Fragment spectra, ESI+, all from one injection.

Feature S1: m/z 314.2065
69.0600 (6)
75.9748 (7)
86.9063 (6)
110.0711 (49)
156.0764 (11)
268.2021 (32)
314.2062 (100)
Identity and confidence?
Ion formula C15H28N3O4+; adduct and structure open. RT = 63 s.
Fragment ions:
  m/z 314.2062 precursor
  m/z 268.2021 C14H26N3O2+ loss of CH2O2
  m/z 156.0764 C6H10N3O2+
  m/z 110.0711 C5H8N3+

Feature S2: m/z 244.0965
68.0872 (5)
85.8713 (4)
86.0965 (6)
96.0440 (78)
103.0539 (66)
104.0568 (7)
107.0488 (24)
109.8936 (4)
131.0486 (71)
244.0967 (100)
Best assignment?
Ion formula C14H14NO3+; adduct and structure open. Likely class: Phenylpropanoic acids. RT = 131 s.
Ranked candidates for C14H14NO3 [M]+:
  0.30 2-(3-hydroxypyridin-1-ium-1-yl)-3-phenylpropanoate, O=C(O)C(Cc1ccccc1)[n+]1cccc(O)c1
  0.70 none of these
Fragment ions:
  m/z 244.0967 precursor
  m/z 131.0486 C9H7O+
  m/z 107.0488 C7H7O+
  m/z 103.0539 C8H7+
  m/z 96.0440 C5H6NO+

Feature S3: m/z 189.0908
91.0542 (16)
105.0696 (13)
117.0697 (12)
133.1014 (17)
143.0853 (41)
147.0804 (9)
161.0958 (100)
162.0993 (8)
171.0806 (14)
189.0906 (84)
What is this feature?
Ion formula C12H13O2+; adduct and structure open. RT = 164 s.
Fragment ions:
  m/z 189.0906 precursor
  m/z 171.0806 C12H11O+ loss of H2O
  m/z 161.0958 C11H13O+ loss of CO
  m/z 147.0804 C10H11O+ loss of C2H2O
  m/z 143.0853 C11H11+ loss of CH2O2
  m/z 133.1014 C10H13+ loss of C2O2
  m/z 117.0697 C9H9+ loss of C3H4O2
  m/z 105.0696 C8H9+ loss of C4H4O2
  m/z 91.0542 C7H7+ loss of C5H6O2

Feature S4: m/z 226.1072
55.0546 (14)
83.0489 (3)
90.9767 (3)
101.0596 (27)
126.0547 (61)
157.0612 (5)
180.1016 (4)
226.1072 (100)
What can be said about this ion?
Best ion formula, uncertain: C11H16NO4+. RT = 70 s.
Ranked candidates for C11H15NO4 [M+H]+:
  0.35 5-(3-hydroxy-2-methyl-4-oxo-1-pyridinyl)pentanoic acid, Cc1c(O)c(=O)ccn1CCCCC(=O)O
  0.65 none of these
Fragment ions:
  m/z 226.1072 precursor
  m/z 180.1016 C10H14NO2+ loss of CH2O2
  m/z 126.0547 C6H8NO2+
  m/z 101.0596 C5H9O2+
  m/z 83.0489 C5H7O+
  m/z 55.0546 C4H7+

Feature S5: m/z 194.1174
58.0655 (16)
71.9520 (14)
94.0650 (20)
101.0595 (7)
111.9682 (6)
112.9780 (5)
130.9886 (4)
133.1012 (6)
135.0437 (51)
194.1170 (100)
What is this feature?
Ion formula C11H16NO2+; adduct and structure open. RT = 167 s.
Ranked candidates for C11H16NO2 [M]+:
  0.18 (4-carboxyphenyl)methyl-trimethylazanium, C[N+](C)(C)Cc1ccc(C(=O)O)cc1
  0.04 (3-carboxyphenyl)methyl-trimethylazanium, C[N+](C)(C)Cc1cccc(C(=O)O)c1
  0.78 none of these
Fragment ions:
  m/z 194.1170 precursor
  m/z 135.0437 C8H7O2+ loss of C3H9N
  m/z 133.1012 C10H13+ loss of CH3NO2
  m/z 101.0595 C5H9O2+ loss of C6H7N
  m/z 94.0650 C6H8N+
  m/z 58.0655 C3H8N+

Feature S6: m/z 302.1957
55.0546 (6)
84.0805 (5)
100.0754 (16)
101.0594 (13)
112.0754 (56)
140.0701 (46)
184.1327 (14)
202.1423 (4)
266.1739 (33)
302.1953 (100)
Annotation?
C15H28NO5+; most likely C15H27NO5 as [M+H]+. No structure assigned. RT = 158 s.
Fragment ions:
  m/z 302.1953 precursor
  m/z 266.1739 C15H24NO3+ loss of 2 H2O
  m/z 184.1327 C10H18NO2+
  m/z 140.0701 C7H10NO2+
  m/z 112.0754 C6H10NO+
  m/z 101.0594 C5H9O2+
  m/z 100.0754 C5H10NO+
  m/z 84.0805 C5H10N+
  m/z 55.0546 C4H7+

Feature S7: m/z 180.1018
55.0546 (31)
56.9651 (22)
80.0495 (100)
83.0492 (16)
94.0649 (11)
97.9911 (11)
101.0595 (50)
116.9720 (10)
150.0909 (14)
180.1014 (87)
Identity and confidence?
Ion formula C10H14NO2+; adduct and structure open. RT = 141 s.
Ranked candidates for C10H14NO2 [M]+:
  0.29 carboxybutylpyridinium, O=C(O)CCCC[n+]1ccccc1
  0.71 none of these
Fragment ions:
  m/z 180.1014 precursor
  m/z 150.0909 C9H12NO+ loss of CH2O
  m/z 101.0595 C5H9O2+ loss of C5H5N
  m/z 94.0649 C6H8N+ loss of C4H6O2
  m/z 83.0492 C5H7O+ loss of C5H7NO
  m/z 80.0495 C5H6N+
  m/z 55.0546 C4H7+

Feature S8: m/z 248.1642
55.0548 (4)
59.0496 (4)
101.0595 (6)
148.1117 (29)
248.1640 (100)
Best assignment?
Ion formula C15H22NO2+; adduct and structure open. RT = 144 s.
Fragment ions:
  m/z 248.1640 precursor
  m/z 148.1117 C10H14N+
  m/z 101.0595 C5H9O2+
  m/z 59.0496 C3H7O+
  m/z 55.0548 C4H7+

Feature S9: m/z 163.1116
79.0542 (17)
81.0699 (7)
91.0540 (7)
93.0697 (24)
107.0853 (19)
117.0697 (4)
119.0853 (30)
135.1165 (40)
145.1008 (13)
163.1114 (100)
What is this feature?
Ion formula C11H15O+; adduct and structure open. RT = 160 s.
Fragment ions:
  m/z 163.1114 precursor
  m/z 145.1008 C11H13+ loss of H2O
  m/z 135.1165 C10H15+ loss of CO
  m/z 119.0853 C9H11+ loss of C2H4O
  m/z 117.0697 C9H9+ loss of C2H6O
  m/z 107.0853 C8H11+ loss of C3H4O
  m/z 93.0697 C7H9+ loss of C4H6O
  m/z 91.0540 C7H7+ loss of C4H8O
  m/z 81.0699 C6H9+ loss of C5H6O
  m/z 79.0542 C6H7+ loss of C5H8O

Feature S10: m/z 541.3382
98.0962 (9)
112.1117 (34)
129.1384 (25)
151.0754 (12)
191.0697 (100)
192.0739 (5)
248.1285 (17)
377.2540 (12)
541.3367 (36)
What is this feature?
C30H45N4O5+; most likely C30H44N4O5 as [M+H]+. No structure assigned. RT = 152 s.
Fragment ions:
  m/z 541.3367 precursor
  m/z 377.2540 C20H33N4O3+
  m/z 248.1285 C14H18NO3+
  m/z 191.0697 C11H11O3+
  m/z 151.0754 C9H11O2+
  m/z 129.1384 C7H17N2+
  m/z 112.1117 C7H14N+
  m/z 98.0962 C6H12N+

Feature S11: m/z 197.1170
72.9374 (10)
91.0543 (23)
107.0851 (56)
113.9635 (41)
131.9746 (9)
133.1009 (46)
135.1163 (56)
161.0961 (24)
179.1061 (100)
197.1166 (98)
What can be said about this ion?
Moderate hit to Loliolide, CC1(C)CC(O)CC2(C)OC(=O)C=C12; C11H16O3 as [M+H]+. The formula is firmer than the structure. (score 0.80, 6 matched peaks). RT = 166 s.
Fragment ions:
  m/z 197.1166 precursor
  m/z 179.1061 C11H15O2+ loss of H2O
  m/z 161.0961 C11H13O+ loss of 2 H2O
  m/z 135.1163 C10H15+ loss of CH2O3
  m/z 133.1009 C10H13+ loss of CH2O2 + H2O
  m/z 107.0851 C8H11+ loss of C3H6O3
  m/z 91.0543 C7H7+

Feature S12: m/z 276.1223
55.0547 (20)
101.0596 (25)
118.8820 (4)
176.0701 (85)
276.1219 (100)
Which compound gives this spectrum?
Ion formula C15H18NO4+; adduct and structure open. RT = 142 s.
Fragment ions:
  m/z 276.1219 precursor
  m/z 176.0701 C10H10NO2+
  m/z 101.0596 C5H9O2+
  m/z 55.0547 C4H7+

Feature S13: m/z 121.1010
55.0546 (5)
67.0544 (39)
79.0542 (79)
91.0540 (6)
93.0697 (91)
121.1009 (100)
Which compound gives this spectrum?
Ion formula C9H13+; adduct and structure open. RT = 160 s.
Fragment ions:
  m/z 121.1009 precursor
  m/z 93.0697 C7H9+ loss of C2H4
  m/z 91.0540 C7H7+ loss of C2H6
  m/z 79.0542 C6H7+ loss of C3H6
  m/z 67.0544 C5H7+ loss of C4H6
  m/z 55.0546 C4H7+ loss of C5H6

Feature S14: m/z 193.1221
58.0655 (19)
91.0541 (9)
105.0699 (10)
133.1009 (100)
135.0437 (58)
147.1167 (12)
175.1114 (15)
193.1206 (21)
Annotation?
Ion formula C12H17O2+; adduct and structure open. RT = 156 s.
Fragment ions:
  m/z 193.1206 precursor
  m/z 175.1114 C12H15O+ loss of H2O
  m/z 147.1167 C11H15+ loss of CH2O2
  m/z 135.0437 C8H7O2+ loss of C4H10
  m/z 133.1009 C10H13+ loss of C2H4O2
  m/z 105.0699 C8H9+ loss of C4H8O2
  m/z 91.0541 C7H7+

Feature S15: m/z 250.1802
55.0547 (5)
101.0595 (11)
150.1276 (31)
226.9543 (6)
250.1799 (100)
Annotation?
Ion formula C15H24NO2+; adduct and structure open. RT = 152 s.
Fragment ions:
  m/z 250.1799 precursor
  m/z 150.1276 C10H16N+
  m/z 101.0595 C5H9O2+
  m/z 55.0547 C4H7+

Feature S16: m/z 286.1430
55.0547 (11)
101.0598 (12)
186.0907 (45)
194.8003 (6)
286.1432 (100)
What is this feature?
Ion formula C17H20NO3+; adduct and structure open. RT = 133 s.
Fragment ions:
  m/z 286.1432 precursor
  m/z 186.0907 C12H12NO+
  m/z 101.0598 C5H9O2+
  m/z 55.0547 C4H7+

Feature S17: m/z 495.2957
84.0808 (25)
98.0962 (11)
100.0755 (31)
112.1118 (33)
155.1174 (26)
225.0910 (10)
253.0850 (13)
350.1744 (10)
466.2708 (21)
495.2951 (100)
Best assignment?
C28H39N4O4+; most likely C28H38N4O4 as [M+H]+. No structure assigned. RT = 147 s.
Ranked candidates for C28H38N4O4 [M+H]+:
  0.13 O=C1CC2NCCCNCCCCN(CCCN1)C(=O)CCc1ccc(O)c(c1)Oc1ccc2cc1 (in silico)
  0.03 O=C1CC(c2ccc(O)cc2)NCCCNCCCCN(C(=O)C=Cc2ccc(O)cc2)CCCN1
  0.84 none of these
Fragment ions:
  m/z 495.2951 precursor
  m/z 466.2708 C27H36N3O4+ loss of CH3N
  m/z 350.1744 C22H24NO3+
  m/z 253.0850 C16H13O3+
  m/z 225.0910 C15H13O2+
  m/z 155.1174 C8H15N2O+
  m/z 112.1118 C7H14N+
  m/z 100.0755 C5H10NO+
  m/z 98.0962 C6H12N+
  m/z 84.0808 C5H10N+

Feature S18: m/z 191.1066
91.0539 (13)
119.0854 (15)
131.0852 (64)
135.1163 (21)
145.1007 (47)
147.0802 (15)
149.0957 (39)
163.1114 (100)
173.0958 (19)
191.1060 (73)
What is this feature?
Ion formula C12H15O2+; adduct and structure open. RT = 159 s.
Fragment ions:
  m/z 191.1060 precursor
  m/z 173.0958 C12H13O+ loss of H2O
  m/z 163.1114 C11H15O+ loss of CO
  m/z 149.0957 C10H13O+ loss of C2H2O
  m/z 147.0802 C10H11O+ loss of C2H4O
  m/z 145.1007 C11H13+ loss of CH2O2
  m/z 135.1163 C10H15+ loss of C2O2
  m/z 131.0852 C10H11+ loss of C2H4O2
  m/z 119.0854 C9H11+ loss of C3H4O2
  m/z 91.0539 C7H7+

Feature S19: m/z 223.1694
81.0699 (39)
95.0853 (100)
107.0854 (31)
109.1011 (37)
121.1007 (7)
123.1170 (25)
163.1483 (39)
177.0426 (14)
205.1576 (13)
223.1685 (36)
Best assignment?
Ion formula C14H23O2+; adduct and structure open. RT = 156 s.
Fragment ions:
  m/z 223.1685 precursor
  m/z 205.1576 C14H21O+ loss of H2O
  m/z 163.1483 C12H19+ loss of C2H4O2
  m/z 123.1170 C9H15+
  m/z 121.1007 C9H13+
  m/z 109.1011 C8H13+
  m/z 107.0854 C8H11+
  m/z 95.0853 C7H11+
  m/z 81.0699 C6H9+

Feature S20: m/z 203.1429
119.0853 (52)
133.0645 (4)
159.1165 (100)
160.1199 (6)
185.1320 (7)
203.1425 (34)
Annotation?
Ion formula C14H19O+; adduct and structure open. RT = 177 s.
Fragment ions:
  m/z 203.1425 precursor
  m/z 185.1320 C14H17+ loss of H2O
  m/z 159.1165 C12H15+ loss of C2H4O
  m/z 133.0645 C9H9O+ loss of C5H10
  m/z 119.0853 C9H11+ loss of C5H8O

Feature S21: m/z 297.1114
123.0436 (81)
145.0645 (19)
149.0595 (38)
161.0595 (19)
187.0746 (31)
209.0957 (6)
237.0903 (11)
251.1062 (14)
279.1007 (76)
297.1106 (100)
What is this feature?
Ion formula C18H17O4+; adduct and structure open. RT = 159 s.
Fragment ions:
  m/z 297.1106 precursor
  m/z 279.1007 C18H15O3+ loss of H2O
  m/z 251.1062 C17H15O2+ loss of CH2O2
  m/z 237.0903 C16H13O2+ loss of C2H4O2
  m/z 209.0957 C15H13O+ loss of C3H4O3
  m/z 187.0746 C12H11O2+
  m/z 161.0595 C10H9O2+
  m/z 149.0595 C9H9O2+
  m/z 145.0645 C10H9O+
  m/z 123.0436 C7H7O2+

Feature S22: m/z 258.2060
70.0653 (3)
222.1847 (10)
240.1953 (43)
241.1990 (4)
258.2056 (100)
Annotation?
C14H28NO3+; most likely C14H27NO3 as [M+H]+. No structure assigned. RT = 160 s.
Ranked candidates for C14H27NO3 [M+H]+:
  0.21 CC1NC(CCCCCCCC(=O)O)CCC1O
  0.79 none of these
Fragment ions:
  m/z 258.2056 precursor
  m/z 240.1953 C14H26NO2+ loss of H2O
  m/z 222.1847 C14H24NO+ loss of 2 H2O
  m/z 70.0653 C4H8N+

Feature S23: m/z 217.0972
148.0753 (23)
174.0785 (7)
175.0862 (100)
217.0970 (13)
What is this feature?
Precursor ion composition C12H13N2O2+; no structure assigned. RT = 169 s.
Fragment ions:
  m/z 217.0970 precursor
  m/z 175.0862 C10H11N2O+ loss of C2H2O
  m/z 148.0753 C9H10NO+ loss of C3H3NO

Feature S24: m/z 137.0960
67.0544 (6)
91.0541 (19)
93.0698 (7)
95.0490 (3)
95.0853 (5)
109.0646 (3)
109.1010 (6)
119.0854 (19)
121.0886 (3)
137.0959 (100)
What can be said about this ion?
Ion formula C9H13O+; adduct and structure open. RT = 164 s.
Fragment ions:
  m/z 137.0959 precursor
  m/z 119.0854 C9H11+ loss of H2O
  m/z 109.1010 C8H13+ loss of CO
  m/z 109.0646 C7H9O+ loss of C2H4
  m/z 95.0853 C7H11+ loss of C2H2O
  m/z 95.0490 C6H7O+ loss of C3H6
  m/z 93.0698 C7H9+ loss of C2H4O
  m/z 91.0541 C7H7+ loss of C2H6O
  m/z 67.0544 C5H7+ loss of C4H6O

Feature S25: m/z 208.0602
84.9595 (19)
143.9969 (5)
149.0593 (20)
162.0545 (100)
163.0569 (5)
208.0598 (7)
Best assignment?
C10H10NO4+; most likely C10H9NO4 as [M+H]+. No structure assigned. RT = 119 s.
Fragment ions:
  m/z 208.0598 precursor
  m/z 162.0545 C9H8NO2+ loss of CH2O2
  m/z 149.0593 C9H9O2+ loss of CHNO2

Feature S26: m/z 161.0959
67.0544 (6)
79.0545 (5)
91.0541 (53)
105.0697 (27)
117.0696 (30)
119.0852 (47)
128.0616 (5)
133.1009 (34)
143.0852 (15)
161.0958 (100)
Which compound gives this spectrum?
Ion formula C11H13O+; adduct and structure open. RT = 164 s.
Fragment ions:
  m/z 161.0958 precursor
  m/z 143.0852 C11H11+ loss of H2O
  m/z 133.1009 C10H13+ loss of CO
  m/z 119.0852 C9H11+ loss of C2H2O
  m/z 117.0696 C9H9+ loss of C2H4O
  m/z 105.0697 C8H9+ loss of C3H4O
  m/z 91.0541 C7H7+ loss of C4H6O
  m/z 79.0545 C6H7+ loss of C5H6O
  m/z 67.0544 C5H7+ loss of C6H6O

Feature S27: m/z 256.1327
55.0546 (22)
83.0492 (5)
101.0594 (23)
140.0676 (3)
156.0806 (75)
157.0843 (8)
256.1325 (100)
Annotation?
C16H18NO2+; most likely C16H18NO2 as [M]+. No structure assigned. RT = 147 s.
Ranked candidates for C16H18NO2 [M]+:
  0.18 O=C(O)CCCC[n+]1ccc(-c2ccccc2)cc1 (in silico)
  0.03 O=C(O)CCCC[n+]1cccc(-c2ccccc2)c1 (in silico)
  0.79 none of these
Fragment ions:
  m/z 256.1325 precursor
  m/z 156.0806 C11H10N+
  m/z 101.0594 C5H9O2+
  m/z 83.0492 C5H7O+
  m/z 55.0546 C4H7+

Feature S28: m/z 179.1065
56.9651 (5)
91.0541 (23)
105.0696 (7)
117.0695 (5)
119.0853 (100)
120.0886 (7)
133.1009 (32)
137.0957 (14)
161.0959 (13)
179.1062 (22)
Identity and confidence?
Level 3: related to the [M+H-H2O]+ ion of 3-hydroxy-4,6-nonadienoic acid, CCC=CC=CC(O)CC(=O)O, with +C2H2 (+26.0157 Da). That gives C11H15O2+. Reads as C2H2 more (two carbons and a double bond). The formula is firmer than the structure. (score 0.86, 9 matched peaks). RT = 163 s.
Fragment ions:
  m/z 179.1062 precursor
  m/z 161.0959 C11H13O+ loss of H2O
  m/z 137.0957 C9H13O+ loss of C2H2O
  m/z 133.1009 C10H13+ loss of CH2O2
  m/z 119.0853 C9H11+ loss of C2H4O2
  m/z 117.0695 C9H9+ loss of C2H6O2
  m/z 105.0696 C8H9+ loss of C3H6O2
  m/z 91.0541 C7H7+ loss of C4H8O2

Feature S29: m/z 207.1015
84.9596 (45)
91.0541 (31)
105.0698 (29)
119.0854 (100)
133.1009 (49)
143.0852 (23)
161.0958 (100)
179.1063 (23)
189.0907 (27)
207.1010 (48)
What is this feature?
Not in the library, but it fragments like 2-Methyl-3-methoxy-4-phenylbutyric acid (COC(Cc1ccccc1)C(C)C(=O)O) offset by -2.0157 = -H2. So [M+H]+ of C12H14O3. The formula is firmer than the structure. RT = 163 s.
Fragment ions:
  m/z 207.1010 precursor
  m/z 189.0907 C12H13O2+ loss of H2O
  m/z 179.1063 C11H15O2+ loss of CO
  m/z 161.0958 C11H13O+ loss of CH2O2
  m/z 143.0852 C11H11+ loss of CH2O2 + H2O
  m/z 133.1009 C10H13+ loss of C2H2O3
  m/z 119.0854 C9H11+ loss of C3H4O3
  m/z 105.0698 C8H9+
  m/z 91.0541 C7H7+

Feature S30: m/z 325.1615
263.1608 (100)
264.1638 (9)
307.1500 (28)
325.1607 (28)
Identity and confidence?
C15H26NaO6+; most likely C15H26O6 as [M+Na]+. No structure assigned. RT = 177 s.
Fragment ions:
  m/z 325.1607 precursor
  m/z 307.1500 C15H24NaO5+ loss of H2O
  m/z 263.1608 C14H24NaO3+ loss of CH2O3

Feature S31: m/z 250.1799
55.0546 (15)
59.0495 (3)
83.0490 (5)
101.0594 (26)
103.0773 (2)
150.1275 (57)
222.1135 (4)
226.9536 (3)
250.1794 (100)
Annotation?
Ion formula C15H24NO2+; adduct and structure open. RT = 173 s.
Fragment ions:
  m/z 250.1794 precursor
  m/z 150.1275 C10H16N+
  m/z 101.0594 C5H9O2+
  m/z 83.0490 C5H7O+
  m/z 59.0495 C3H7O+
  m/z 55.0546 C4H7+

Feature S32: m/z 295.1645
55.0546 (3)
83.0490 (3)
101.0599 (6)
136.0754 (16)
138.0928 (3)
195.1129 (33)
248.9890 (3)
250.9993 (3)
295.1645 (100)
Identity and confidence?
Ion formula C15H23N2O4+; adduct and structure open. RT = 116 s.
Fragment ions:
  m/z 295.1645 precursor
  m/z 195.1129 C10H15N2O2+
  m/z 136.0754 C8H10NO+
  m/z 101.0599 C5H9O2+
  m/z 83.0490 C5H7O+
  m/z 55.0546 C4H7+

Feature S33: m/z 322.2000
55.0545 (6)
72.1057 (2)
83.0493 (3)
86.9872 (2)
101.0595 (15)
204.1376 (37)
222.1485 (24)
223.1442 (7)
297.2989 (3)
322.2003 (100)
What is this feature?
Ion formula C18H28NO4+; adduct and structure open. RT = 169 s.
Fragment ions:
  m/z 322.2003 precursor
  m/z 222.1485 C13H20NO2+
  m/z 204.1376 C13H18NO+
  m/z 101.0595 C5H9O2+
  m/z 83.0493 C5H7O+
  m/z 55.0545 C4H7+

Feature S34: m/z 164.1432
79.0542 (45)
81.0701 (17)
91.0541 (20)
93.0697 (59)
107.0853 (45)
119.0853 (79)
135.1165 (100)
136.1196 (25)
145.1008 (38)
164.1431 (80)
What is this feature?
Ion formula C11H18N+; adduct and structure open. RT = 160 s.
Fragment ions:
  m/z 164.1431 precursor
  m/z 135.1165 C10H15+ loss of CH3N
  m/z 119.0853 C9H11+ loss of C2H7N
  m/z 107.0853 C8H11+ loss of C3H7N
  m/z 93.0697 C7H9+ loss of C4H9N
  m/z 91.0541 C7H7+ loss of C4H11N
  m/z 81.0701 C6H9+ loss of C5H9N
  m/z 79.0542 C6H7+ loss of C5H11N

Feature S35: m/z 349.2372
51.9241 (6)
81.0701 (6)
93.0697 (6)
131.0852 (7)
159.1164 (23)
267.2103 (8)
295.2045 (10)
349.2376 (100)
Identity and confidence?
Ion formula C21H33O4+; adduct and structure open. RT = 174 s.
Ranked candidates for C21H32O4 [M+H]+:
  0.11 COC(=O)OC1CCC2C3CCC4CC(=O)CCC4(C)C3CCC12C
  0.07 CC(=O)C1(O)CCC2C3CC(O)C4CC(=O)CCC4(C)C3CCC21C
  0.06 CC12CCC3C(CCC4CC(O)CCC43C)C1C(CC(=O)O)CC2=O
  0.06 CC12CCC3C(CCC4C(CC(=O)O)C(=O)CCC43C)C1CCC2O
  0.70 none of these
Fragment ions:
  m/z 349.2376 precursor
  m/z 295.2045 C21H27O+ loss of 3 H2O
  m/z 267.2103 C20H27+ loss of CH6O4
  m/z 159.1164 C12H15+
  m/z 131.0852 C10H11+
  m/z 93.0697 C7H9+
  m/z 81.0701 C6H9+

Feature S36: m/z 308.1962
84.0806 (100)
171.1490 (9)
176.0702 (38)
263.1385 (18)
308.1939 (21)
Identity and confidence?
Ion formula C16H26N3O3+; adduct and structure open. RT = 126 s.
Fragment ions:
  m/z 308.1939 precursor
  m/z 263.1385 C14H19N2O3+ loss of C2H7N
  m/z 176.0702 C10H10NO2+
  m/z 171.1490 C9H19N2O+
  m/z 84.0806 C5H10N+

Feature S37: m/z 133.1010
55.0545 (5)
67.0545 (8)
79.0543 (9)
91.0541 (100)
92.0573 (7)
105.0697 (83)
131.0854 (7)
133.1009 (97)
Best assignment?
Ion formula C10H13+; adduct and structure open. RT = 164 s.
Fragment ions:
  m/z 133.1009 precursor
  m/z 105.0697 C8H9+ loss of C2H4
  m/z 91.0541 C7H7+ loss of C3H6
  m/z 79.0543 C6H7+ loss of C4H6
  m/z 67.0545 C5H7+ loss of C5H6
  m/z 55.0545 C4H7+ loss of C6H6

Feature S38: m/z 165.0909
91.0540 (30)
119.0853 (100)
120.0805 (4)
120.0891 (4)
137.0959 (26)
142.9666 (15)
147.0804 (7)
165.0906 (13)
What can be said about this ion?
Ion formula C10H13O2+; adduct and structure open. RT = 164 s.
Fragment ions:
  m/z 165.0906 precursor
  m/z 147.0804 C10H11O+ loss of H2O
  m/z 137.0959 C9H13O+ loss of CO
  m/z 119.0853 C9H11+ loss of CH2O2
  m/z 91.0540 C7H7+ loss of C3H6O2

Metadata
Sample origin: Rattus
Acquired on: Q Exactive
Preparation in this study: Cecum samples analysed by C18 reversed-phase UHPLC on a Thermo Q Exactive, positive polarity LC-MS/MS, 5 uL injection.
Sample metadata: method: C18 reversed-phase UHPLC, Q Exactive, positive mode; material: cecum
Study: SEED - Rat Cecum
